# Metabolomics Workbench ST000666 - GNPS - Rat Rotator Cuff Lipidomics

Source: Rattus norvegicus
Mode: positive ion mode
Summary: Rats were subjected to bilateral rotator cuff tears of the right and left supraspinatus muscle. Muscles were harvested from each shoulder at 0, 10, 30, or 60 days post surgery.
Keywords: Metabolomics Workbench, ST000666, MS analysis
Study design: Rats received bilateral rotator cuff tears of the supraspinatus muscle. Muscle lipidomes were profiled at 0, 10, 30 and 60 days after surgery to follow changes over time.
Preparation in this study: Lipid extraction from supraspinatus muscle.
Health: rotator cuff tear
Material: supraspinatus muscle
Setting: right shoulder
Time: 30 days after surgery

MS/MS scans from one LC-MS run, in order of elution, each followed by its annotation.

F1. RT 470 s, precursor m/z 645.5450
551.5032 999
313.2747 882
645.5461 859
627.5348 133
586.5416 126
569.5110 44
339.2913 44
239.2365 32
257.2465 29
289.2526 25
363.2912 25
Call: The ion is C41H73O5+. Likely class: Glycerolipids. (p = 0.99).
Fragment ions: 313.2747 C19H37O3+; 339.2913 C21H39O3+; 551.5032 C35H67O4+; 627.5348 C41H71O4+; 645.5461 C41H73O5+ (precursor)

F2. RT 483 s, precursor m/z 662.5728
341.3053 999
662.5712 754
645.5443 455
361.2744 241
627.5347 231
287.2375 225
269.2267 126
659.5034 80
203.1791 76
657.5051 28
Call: diacylglycerol; DG 18:0_20:4; C41H72O5; [M+NH4]+.
Fragment ions: 203.1791 C15H23+; 269.2267 C20H29+; 287.2375 C20H31O+; 341.3053 C21H41O3+; 361.2744 C23H37O3+; 627.5347 C41H71O4+; 645.5443 C41H73O5+; 662.5712 C41H76NO5+ (precursor)

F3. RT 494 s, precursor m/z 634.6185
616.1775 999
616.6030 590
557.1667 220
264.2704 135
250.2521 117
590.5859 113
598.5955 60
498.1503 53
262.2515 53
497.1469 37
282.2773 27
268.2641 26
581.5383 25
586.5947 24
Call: No annotation.

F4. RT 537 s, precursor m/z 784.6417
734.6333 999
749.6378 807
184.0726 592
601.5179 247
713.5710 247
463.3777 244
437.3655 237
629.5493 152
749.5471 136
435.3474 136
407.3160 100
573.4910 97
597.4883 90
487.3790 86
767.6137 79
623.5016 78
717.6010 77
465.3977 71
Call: Formula only (level 4): ion C49H86NO6+; adduct uncertain.
Fragment ions: 184.0726 C9H12O4+•; 407.3160 C25H43O4+; 435.3474 C27H47O4+; 463.3777 C29H51O4+; 487.3790 C31H51O4+; 573.4910 C37H65O4+; 597.4883 C39H65O4+; 601.5179 C39H69O4+; 623.5016 C41H67O4+; 629.5493 C41H73O4+; 713.5710 C45H77O6+; 717.6010 C45H81O6+; 734.6333 C45H84NO6+

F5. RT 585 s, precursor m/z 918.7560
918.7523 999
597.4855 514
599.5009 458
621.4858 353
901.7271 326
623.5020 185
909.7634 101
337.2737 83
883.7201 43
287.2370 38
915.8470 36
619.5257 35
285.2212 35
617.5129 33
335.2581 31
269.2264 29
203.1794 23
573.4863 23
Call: Lipid: TG 56:9 (C59H96O6, [M+NH4]+). Sum composition; the individual chains are not resolved.
Fragment ions: 203.1794 C15H23+; 269.2264 C20H29+; 285.2212 C20H29O+; 287.2370 C20H31O+; 335.2581 C21H35O3+; 337.2737 C21H37O3+; 573.4863 C37H65O4+; 597.4855 C39H65O4+; 599.5009 C39H67O4+; 617.5129 C39H69O5+; 621.4858 C41H65O4+; 623.5020 C41H67O4+; 883.7201 C59H95O5+; 901.7271 C59H97O6+; 918.7523 C59H100NO6+ (precursor)
